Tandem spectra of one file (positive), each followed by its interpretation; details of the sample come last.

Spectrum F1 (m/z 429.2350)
(215.1394,1.00) [C10H19N2O3+];
(70.0659,0.94) [C4H8N+];
(72.0816,0.29) [C4H10N+];
(187.1082,0.25) [C8H15N2O3+];
(86.0971,0.25) [C5H12N+];
(84.0815,0.18) [C5H10N+];
(116.0711,0.14) [C5H10NO2+];
(110.0718,0.09) [C5H8N3+];
(120.0812,0.08) [C8H10N+];
(114.0667,0.08) [C4H8N3O+]
Result: Likely formula C19H32N4O7 ([M+H]+, ion C19H33N4O7+). Class: Polypeptides. Estimated probability 1.00. RT = 8.8 min

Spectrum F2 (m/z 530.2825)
(215.1393,1.00) [C10H19N2O3+];
(70.0659,0.76) [C4H8N+];
(185.0925,0.31) [C8H13N2O3+];
(187.1081,0.29) [C8H15N2O3+];
(213.0875,0.24) [C9H13N2O4+];
(102.0555,0.23) [C4H8NO2+];
(86.0971,0.22) [C5H12N+];
(215.1060,0.18) [C12H13N3O+•];
(199.1082,0.10) [C9H15N2O3+];
(84.0451,0.09) [C4H6NO+]
Result: Likely formula C23H39N5O9 ([M+H]+, ion C23H40N5O9+). Estimated probability 0.95. RT = 8.8 min

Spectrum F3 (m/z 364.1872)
(70.0659,1.00) [C4H8N+];
(217.1187,0.57) [C9H17N2O4+];
(116.0710,0.40) [C5H10NO2+];
(263.1395,0.39) [C14H19N2O3+];
(221.1287,0.36) [C12H17N2O2+];
(147.0443,0.34) [C9H7O2+];
(120.0811,0.30) [C8H10N+];
(72.0816,0.25) [C4H10N+];
(86.0971,0.25) [C5H12N+];
(84.0814,0.22) [C5H10N+]
Result: Likely formula C18H25N3O5 ([M+H]+, ion C18H26N3O5+). Estimated probability 0.97. RT = 8.9 min

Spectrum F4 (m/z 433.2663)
(187.1445,1.00) [C9H19N2O2+];
(219.1342,0.63) [C9H19N2O4+];
(215.1394,0.46) [C10H19N2O3+];
(173.1288,0.46) [C8H17N2O2+];
(70.0659,0.45) [C4H8N+];
(74.0608,0.38) [C3H8NO+];
(86.0971,0.38) [C5H12N+];
(201.1238,0.38) [C9H17N2O3+];
(72.0816,0.29) [C4H10N+];
(84.0814,0.24) [C5H10N+]
Result: Likely formula C19H36N4O7 ([M+H]+, ion C19H37N4O7+). Estimated probability 0.95. RT = 8.9 min

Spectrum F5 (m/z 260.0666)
(232.0718,1.00) [C11H10N3O3+ (loss of CO)];
(260.0670,0.77) [C12H10N3O4+ precursor];
(214.0615,0.13) [C11H8N3O2+ (loss of CH2O2)];
(198.0667,0.06) [C11H8N3O+ (loss of CH2O3)];
(84.0815,0.06);
(242.0564,0.04) [C12H8N3O3+ (loss of H2O)];
(74.0608,0.04);
(233.0752,0.03);
(86.0971,0.02);
(70.0660,0.02)
Result: Likely formula C12H9N3O4 ([M+H]+, ion C12H10N3O4+). Estimated probability 0.86. RT = 8.9 min

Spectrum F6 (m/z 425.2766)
(70.0659,1.00) [C4H8N+];
(312.1923,0.54) [C15H26N3O4+];
(215.1394,0.47) [C10H19N2O3+];
(183.1496,0.37) [C10H19N2O+];
(86.0970,0.33) [C5H12N+];
(211.1446,0.20) [C11H19N2O2+];
(126.0553,0.12) [C6H8NO2+];
(84.0814,0.11) [C5H10N+];
(98.0606,0.10) [C5H8NO+];
(72.0816,0.09) [C4H10N+]
Result: Likely formula C21H36N4O5 ([M+H]+, ion C21H37N4O5+). Estimated probability 0.98. RT = 8.8 min.
Structure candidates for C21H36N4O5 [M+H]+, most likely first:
CCC(C)C(N)C(=O)N1CCCC1C(=O)N1CCCC1C(=O)NC(C(=O)O)C(C)C (in silico): 0.12
CC(C)CC(N)C(=O)N1CCCC1C(=O)N1CCCC1C(=O)NC(C(=O)O)C(C)C (in silico): 0.06
something else: 0.82

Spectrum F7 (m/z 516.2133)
(70.0659,1.00) [C4H8N+];
(270.1088,0.63) [C11H16N3O5+];
(116.0710,0.11) [C5H10NO2+];
(201.1063,0.08) [C9H17N2OS+];
(252.0983,0.07) [C11H14N3O4+];
(325.1514,0.06);
(224.1033,0.05) [C10H14N3O3+];
(229.1008,0.05);
(86.0971,0.05) [C5H12N+];
(185.0926,0.05) [C8H13N2O3+]
Result: Likely formula C21H33N5O8S ([M+H]+, ion C21H34N5O8S+). Estimated probability 0.95. RT = 8.8 min

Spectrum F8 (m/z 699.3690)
(283.1770,1.00);
(311.1719,0.94);
(340.1985,0.81);
(70.0659,0.72) [C4H8N+];
(212.1034,0.67) [C9H14N3O3+];
(368.1935,0.66);
(439.2674,0.50);
(229.1300,0.39) [C9H17N4O3+];
(155.0817,0.29) [C7H11N2O2+];
(467.2627,0.29)
Result: Likely formula C30H50N8O11 ([M+H]+, ion C30H51N8O11+). Estimated probability 0.94. RT = 8.7 min

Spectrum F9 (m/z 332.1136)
(269.0813,1.00) [C16H13O4+ (loss of CH5NO2)];
(286.1079,0.59) [C16H16NO4+ (loss of CH2O2)];
(315.0870,0.20) [C17H15O6+ (loss of NH3)];
(223.0757,0.15) [C15H11O2+];
(240.1023,0.13) [C15H14NO2+ (loss of C2H4O4)];
(84.0815,0.11) [C5H10N+];
(86.0971,0.11) [C5H12N+];
(70.0660,0.10) [C4H8N+];
(251.0708,0.09) [C16H11O3+ (loss of CH7NO3)];
(225.0915,0.09) [C15H13O2+]
Result: Composition C17H18NO6+; not identified further. Estimated probability 0.99. RT = 8.7 min

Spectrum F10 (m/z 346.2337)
(187.1442,1.00) [C9H19N2O2+];
(201.1234,0.37) [C9H17N2O3+];
(155.1179,0.27) [C8H15N2O+];
(86.0970,0.18) [C5H12N+];
(328.1658,0.16);
(101.0714,0.12) [C4H9N2O+];
(128.0708,0.08) [C6H10NO2+];
(113.1076,0.07) [C6H13N2+];
(84.0814,0.07) [C5H10N+];
(142.0864,0.06) [C7H12NO2+]
Result: Likely formula C16H31N3O5 ([M+H]+, ion C16H32N3O5+). Estimated probability 0.97. RT = 8.9 min

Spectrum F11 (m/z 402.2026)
(402.2030,1.00) [C21H28N3O5+ precursor];
(273.1241,0.28) [C15H17N2O3+];
(357.1821,0.19) [C20H25N2O4+ (loss of CH3NO)];
(84.0815,0.17) [C5H10N+];
(86.0971,0.17) [C5H12N+];
(156.0772,0.10) [C6H10N3O2+];
(130.0867,0.09) [C6H12NO2+];
(70.0660,0.07) [C4H8N+];
(116.0711,0.07) [C5H10NO2+];
(143.1183,0.07) [C7H15N2O+]
Result: Formula C21H27N3O5 ([M+H]+), rings plus double bonds: 10. No structure assigned. RT = 8.9 min

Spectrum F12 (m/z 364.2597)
(128.1073,1.00) [C7H14NO+];
(70.0659,0.66) [C4H8N+];
(72.0816,0.50) [C4H10N+];
(364.2607,0.34) [C20H34N3O3+ precursor];
(221.1287,0.32) [C12H17N2O2+];
(84.0814,0.29) [C5H10N+];
(116.0710,0.28) [C5H10NO2+];
(217.1184,0.28);
(120.0812,0.23) [C8H10N+];
(86.0971,0.18) [C5H12N+]
Result: Best ion formula, uncertain: C20H34N3O3+. Estimated probability 0.81. RT = 8.9 min

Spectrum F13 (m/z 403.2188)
(143.1181,1.00) [C7H15N2O+];
(86.0970,0.49) [C5H12N+];
(171.1129,0.39) [C8H15N2O2+];
(187.1080,0.32) [C8H15N2O3+];
(233.1134,0.26) [C9H17N2O5+];
(118.0866,0.17) [C5H12NO2+];
(198.0764,0.12) [C9H12NO4+];
(72.0815,0.12) [C4H10N+];
(215.1030,0.10) [C9H15N2O4+];
(129.1025,0.09) [C6H13N2O+]
Result: Likely formula C17H30N4O7 ([M+H]+, ion C17H31N4O7+). Class: Polypeptides. Estimated probability 0.99. RT = 8.9 min

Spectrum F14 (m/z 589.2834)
(72.0815,1.00) [C4H10N+];
(70.0659,0.57) [C4H8N+];
(230.0774,0.46) [C8H12N3O5+];
(245.0771,0.45) [C9H13N2O6+];
(243.1341,0.45) [C11H19N2O4+];
(152.0569,0.42);
(157.0973,0.36) [C7H13N2O2+];
(86.0970,0.33) [C5H12N+];
(173.0560,0.32) [C6H9N2O4+];
(102.0554,0.31) [C4H8NO2+]
Result: Likely formula C24H40N6O11 ([M+H]+, ion C24H41N6O11+). Class: Polypeptides. Estimated probability 0.99. RT = 8.7 min

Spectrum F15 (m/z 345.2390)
(130.0866,1.00) [C6H12NO2+];
(345.2395,0.68) [C17H33N2O5+ precursor];
(84.0815,0.59) [C5H10N+];
(156.0771,0.20);
(116.0711,0.19) [C5H10NO2+];
(282.2075,0.18) [C16H28NO3+ (loss of CH5NO2)];
(86.0971,0.14) [C5H12N+];
(70.0660,0.12) [C4H8N+];
(129.1027,0.12) [C6H13N2O+];
(72.0816,0.09) [C4H10N+]
Result: Likely formula C17H32N2O5 ([M+H]+, ion C17H33N2O5+). Estimated probability 0.80. RT = 8.7 min.
Structure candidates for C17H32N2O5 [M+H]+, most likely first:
NCCCCC(NC(=O)CCCCCCCCCC(=O)O)C(=O)O (in silico): 0.07
NC(CCCCNC(=O)CCCCCCCCCC(=O)O)C(=O)O (in silico): 0.03
something else: 0.90

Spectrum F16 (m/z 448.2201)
(70.0659,1.00) [C4H8N+];
(120.0812,0.51) [C8H10N+];
(217.1340,0.26) [C13H17N2O+];
(86.0971,0.25) [C5H12N+];
(84.0815,0.19) [C5H10N+];
(342.1455,0.15) [C18H20N3O4+];
(72.0816,0.15) [C4H10N+];
(116.0711,0.14) [C5H10NO2+];
(237.1238,0.12) [C12H17N2O3+];
(212.1036,0.12) [C9H14N3O3+]
Result: Likely formula C21H29N5O6 ([M+H]+, ion C21H30N5O6+). Estimated probability 0.92. RT = 8.7 min.
Structure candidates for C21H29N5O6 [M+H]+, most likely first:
CC(NC(=O)C(Cc1ccccc1)NC(=O)C1CCCN1C(=O)C(N)CC(N)=O)C(=O)O (in silico): 0.14
something else: 0.86

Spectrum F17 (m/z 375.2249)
(173.1290,1.00) [C8H17N2O2+];
(86.0972,0.33) [C5H12N+];
(70.0660,0.30) [C4H8N+];
(84.0816,0.24) [C5H10N+];
(201.1241,0.23) [C9H17N2O3+];
(72.0816,0.20) [C4H10N+];
(175.1081,0.20) [C7H15N2O3+];
(116.0711,0.20) [C5H10NO2+];
(129.1027,0.20) [C6H13N2O+];
(182.0931,0.13) [C8H12N3O2+]
Result: Likely formula C16H30N4O6 ([M+H]+, ion C16H31N4O6+). Estimated probability 0.94. RT = 8.7 min

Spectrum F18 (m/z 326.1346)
(262.1190,1.00) [C13H16N3O3+ (loss of CH2O2 + H2O)];
(205.0976,0.41) [C11H13N2O2+];
(134.0967,0.34) [C9H12N+];
(269.1137,0.24) [C12H17N2O5+ (loss of C2H3NO)];
(197.1290,0.24) [C10H17N2O2+];
(178.0866,0.23) [C10H12NO2+];
(161.1076,0.21) [C10H13N2+];
(84.0815,0.15) [C5H10N+];
(70.0659,0.14) [C4H8N+];
(218.1292,0.14) [C12H16N3O+]
Result: Likely formula C14H19N3O6 ([M+H]+, ion C14H20N3O6+). Estimated probability 0.79. RT = 8.9 min

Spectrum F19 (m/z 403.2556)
(86.0971,1.00) [C5H12N+];
(207.0531,0.58);
(162.0553,0.49) [C9H8NO2+];
(198.0766,0.36) [C9H12NO4+];
(70.0660,0.31) [C4H8N+];
(161.0474,0.29);
(187.1445,0.27) [C9H19N2O2+];
(181.0500,0.24) [C9H9O4+];
(152.0709,0.23) [C8H10NO2+];
(116.0711,0.21) [C5H10NO2+]
Result: Likely formula C18H34N4O6 ([M+H]+, ion C18H35N4O6+). Estimated probability 0.96. RT = 8.7 min

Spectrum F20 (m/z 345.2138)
(345.2133,1.00) [C15H29N4O5+ precursor];
(292.1661,0.14) [C15H22N3O3+ (loss of 2 H2O + NH3)];
(264.1712,0.13) [C14H22N3O2+ (loss of CH7NO3)];
(175.1195,0.10) [C6H15N4O2+];
(70.0659,0.10) [C4H8N+];
(84.0815,0.09) [C5H10N+];
(116.0710,0.08) [C5H10NO2+];
(158.0927,0.08) [C6H12N3O2+];
(327.1951,0.05);
(148.1123,0.05) [C10H14N+]
Result: Likely formula C15H28N4O5 ([M+H]+, ion C15H29N4O5+). Estimated probability 0.99. RT = 8.8 min.
Structure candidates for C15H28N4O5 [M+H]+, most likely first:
N=C(N)NCCCC(NC(=O)CCCCCCCC(=O)O)C(=O)O (in silico): 0.21
something else: 0.79

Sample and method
Species: Mus musculus
Instrument: Q-Exactive
Study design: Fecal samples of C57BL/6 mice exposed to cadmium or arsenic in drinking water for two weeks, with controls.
Method: nanoLC Q-Exactive positive DDA
Medium: drinking water
Time: 2 weeks exposure
Material: feces
Strain: C57BL/6
Project: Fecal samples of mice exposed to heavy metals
